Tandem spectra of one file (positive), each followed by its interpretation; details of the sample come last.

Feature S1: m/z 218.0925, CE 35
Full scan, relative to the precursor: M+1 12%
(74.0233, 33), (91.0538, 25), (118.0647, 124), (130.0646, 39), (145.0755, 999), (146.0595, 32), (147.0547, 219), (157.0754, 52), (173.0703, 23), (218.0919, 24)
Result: Likely formula C11H11N3O2 ([M+H]+, ion C11H12N3O2+). RT = 157 s.
Fragment ions: 118.0647: C8H8N+; 145.0755: C9H9N2+ (loss of C2H3NO2); 147.0547: C8H7N2O+ (loss of C3H5NO); 157.0754: C10H9N2+ (loss of CH3NO2); 218.0919: C11H12N3O2+ (precursor)

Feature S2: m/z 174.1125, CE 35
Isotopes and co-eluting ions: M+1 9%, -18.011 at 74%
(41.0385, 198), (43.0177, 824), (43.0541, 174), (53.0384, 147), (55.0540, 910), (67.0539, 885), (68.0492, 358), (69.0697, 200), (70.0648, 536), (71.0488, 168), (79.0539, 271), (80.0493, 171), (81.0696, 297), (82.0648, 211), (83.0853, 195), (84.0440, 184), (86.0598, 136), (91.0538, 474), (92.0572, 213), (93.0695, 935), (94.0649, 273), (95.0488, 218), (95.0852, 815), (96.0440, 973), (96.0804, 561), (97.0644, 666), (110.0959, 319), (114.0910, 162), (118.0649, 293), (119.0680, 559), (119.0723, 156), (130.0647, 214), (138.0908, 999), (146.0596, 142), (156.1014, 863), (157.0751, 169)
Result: Likely formula C8H15NO3 ([M+H]+, ion C8H16NO3+). RT = 166 s.
Fragment ions: 41.0385: C3H5+; 43.0177: C2H3O+; 43.0541: C3H7+; 53.0384: C4H5+; 55.0540: C4H7+; 67.0539: C5H7+; 68.0492: C4H6N+; 69.0697: C5H9+; 70.0648: C4H8N+; 71.0488: C4H7O+; 79.0539: C6H7+ (loss of C2H9NO3); 80.0493: C5H6N+ (loss of C3H10O3); 81.0696: C6H9+ (loss of C2H7NO3); 82.0648: C5H8N+ (loss of C3H8O3); 83.0853: C6H11+ (loss of C2H5NO3); 84.0440: C4H6NO+ (loss of C4H10O2); 86.0598: C4H8NO+ (loss of C4H8O2); 91.0538: C7H7+ (loss of CH9NO3); 93.0695: C7H9+ (loss of CH7NO3); 94.0649: C6H8N+ (loss of C2H8O3); 95.0488: C6H7O+ (loss of C2H9NO2); 95.0852: C7H11+ (loss of CH5NO3); 96.0440: C5H6NO+ (loss of C3H10O2); 96.0804: C6H10N+ (loss of C2H6O3); 97.0644: C6H9O+ (loss of C2H7NO2); 110.0959: C7H12N+ (loss of CH2O2 + H2O); 114.0910: C6H12NO+ (loss of C2H4O2); 119.0723: C8H9N+•; 138.0908: C8H12NO+ (loss of 2 H2O); 156.1014: C8H14NO2+ (loss of H2O)

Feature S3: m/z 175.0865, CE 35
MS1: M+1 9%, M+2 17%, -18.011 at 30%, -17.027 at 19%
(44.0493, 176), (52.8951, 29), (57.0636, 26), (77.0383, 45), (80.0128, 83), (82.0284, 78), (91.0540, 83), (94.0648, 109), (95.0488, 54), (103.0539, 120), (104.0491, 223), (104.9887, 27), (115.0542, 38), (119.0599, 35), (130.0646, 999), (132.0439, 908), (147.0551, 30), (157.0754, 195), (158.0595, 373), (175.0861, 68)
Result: Likely formula C10H10N2O ([M+H]+, ion C10H11N2O+). RT = 168 s.
Fragment ions: 44.0493: C2H6N+; 77.0383: C6H5+ (loss of C4H6N2O); 80.0128: C4H2NO+ (loss of C6H9N); 82.0284: C4H4NO+ (loss of C6H7N); 91.0540: C7H7+ (loss of C3H4N2O); 94.0648: C6H8N+ (loss of C4H3NO); 95.0488: C6H7O+ (loss of C4H4N2); 103.0539: C8H7+ (loss of C2H4N2O); 104.0491: C7H6N+ (loss of C3H5NO); 130.0646: C9H8N+ (loss of CH3NO); 132.0439: C8H6NO+ (loss of C2H5N); 157.0754: C10H9N2+ (loss of H2O); 158.0595: C10H8NO+ (loss of NH3); 175.0861: C10H11N2O+ (precursor)

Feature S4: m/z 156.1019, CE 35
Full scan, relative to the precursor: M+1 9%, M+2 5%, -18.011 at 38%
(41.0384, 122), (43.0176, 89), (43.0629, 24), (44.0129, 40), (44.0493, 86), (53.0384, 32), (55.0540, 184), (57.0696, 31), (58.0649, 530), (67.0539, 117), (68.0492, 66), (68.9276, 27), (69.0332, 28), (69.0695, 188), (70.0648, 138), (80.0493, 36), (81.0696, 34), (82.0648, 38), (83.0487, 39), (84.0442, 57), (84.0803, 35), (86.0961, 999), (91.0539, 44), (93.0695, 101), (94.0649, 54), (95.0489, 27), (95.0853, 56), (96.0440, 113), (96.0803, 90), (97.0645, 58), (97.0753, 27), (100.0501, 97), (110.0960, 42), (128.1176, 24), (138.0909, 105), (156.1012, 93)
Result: Ion formula C8H14NO2+; adduct and structure open. RT = 167 s.
Fragment ions: 41.0384: C3H5+; 43.0176: C2H3O+; 44.0129: CH2NO+; 44.0493: C2H6N+; 55.0540: C4H7+; 58.0649: C3H8N+ (loss of C5H6O2); 67.0539: C5H7+ (loss of C3H7NO2); 68.0492: C4H6N+ (loss of C4H8O2); 69.0695: C5H9+ (loss of C3H5NO2); 70.0648: C4H8N+ (loss of C4H6O2); 84.0442: C4H6NO+ (loss of C4H8O); 86.0961: C5H12N+ (loss of C3H2O2); 91.0539: C7H7+ (loss of CH7NO2); 93.0695: C7H9+ (loss of CH5NO2); 94.0649: C6H8N+ (loss of C2H6O2); 95.0853: C7H11+ (loss of CH3NO2); 96.0440: C5H6NO+ (loss of C3H8O); 96.0803: C6H10N+ (loss of C2H4O2); 97.0645: C6H9O+ (loss of C2H5NO); 110.0960: C7H12N+ (loss of CH2O2); 138.0909: C8H12NO+ (loss of H2O); 156.1012: C8H14NO2+ (precursor)

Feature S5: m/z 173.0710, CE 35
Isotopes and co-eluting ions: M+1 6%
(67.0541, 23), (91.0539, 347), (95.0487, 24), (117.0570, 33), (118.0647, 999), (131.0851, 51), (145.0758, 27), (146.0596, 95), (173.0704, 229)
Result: Ion formula C10H9N2O+; adduct and structure open. RT = 163 s.
Fragment ions: 91.0539: C7H7+ (loss of C3H2N2O); 118.0647: C8H8N+ (loss of C2HNO); 146.0596: C9H8NO+ (loss of HCN); 173.0704: C10H9N2O+ (precursor)

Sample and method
Organism or sample type: Homo sapiens
Acquired on: Thermo Orbitrap Fusion Lumos Tribrid
Study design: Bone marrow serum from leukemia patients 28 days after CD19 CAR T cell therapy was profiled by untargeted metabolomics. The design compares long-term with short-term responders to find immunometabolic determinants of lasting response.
Treatment: CD19 CAR T cell therapy
Time: day 28 after CAR T infusion
Material: bone marrow serum
Method: HILIC positive
Clinical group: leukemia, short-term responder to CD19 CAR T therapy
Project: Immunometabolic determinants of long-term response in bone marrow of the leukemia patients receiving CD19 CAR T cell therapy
